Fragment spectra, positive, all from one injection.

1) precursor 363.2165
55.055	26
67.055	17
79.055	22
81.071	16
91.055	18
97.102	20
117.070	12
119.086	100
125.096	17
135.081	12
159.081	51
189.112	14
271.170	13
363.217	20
Ion formula C21H31O5+; adduct and structure open. Energy setting: 27.5.
Peaks:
- 363.217 C21H31O5+ precursor
- 271.170 C18H23O2+ loss of C3H8O3
- 189.112 C9H17O4+ loss of C12H14O
- 159.081 C11H11O+
- 135.081 C9H11O+
- 125.096 C8H13O+
- 119.086 C9H11+
- 117.070 C9H9+
- 97.102 C7H13+
- 91.055 C7H7+
- 81.071 C6H9+
- 79.055 C6H7+
- 67.055 C5H7+
- 55.055 C4H7+

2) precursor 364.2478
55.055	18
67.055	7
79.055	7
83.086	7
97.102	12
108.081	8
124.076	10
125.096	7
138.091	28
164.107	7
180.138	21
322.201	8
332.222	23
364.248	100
Ion C21H34NO4+, likely [M+H]+ of C21H33NO4; structure open. Energy setting: 27.5.
Peaks:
- 364.248 C21H34NO4+ precursor
- 332.222 C20H30NO3+ loss of CH4O
- 322.201 C18H28NO4+ loss of C3H6
- 180.138 C11H18NO+ loss of C10H16O3
- 164.107 C10H14NO+
- 138.091 C8H12NO+
- 125.096 C8H13O+
- 124.076 C7H10NO+
- 108.081 C7H10N+
- 97.102 C7H13+
- 83.086 C6H11+
- 79.055 C6H7+
- 67.055 C5H7+
- 55.055 C4H7+

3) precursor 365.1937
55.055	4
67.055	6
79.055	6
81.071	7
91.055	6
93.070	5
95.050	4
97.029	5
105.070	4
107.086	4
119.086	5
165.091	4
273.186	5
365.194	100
Ion C18H30NaO6+, likely [M+Na]+ of C18H30O6; structure open. Energy setting: 27.5.
Peaks:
- 365.194 C18H30NaO6+ precursor
- 273.186 C18H25O2+ loss of H5NaO4
- 165.091 C10H13O2+
- 119.086 C9H11+
- 107.086 C8H11+
- 105.070 C8H9+
- 97.029 C5H5O2+
- 95.050 C6H7O+
- 93.070 C7H9+
- 91.055 C7H7+
- 81.071 C6H9+
- 79.055 C6H7+
- 67.055 C5H7+
- 55.055 C4H7+

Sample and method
Study organism: Artocarpus heterophyllus
Acquired on: Q Exactive
Project: Reference metabolome of Artocarpus heterophyllus, several tissues, redundant spectra removed
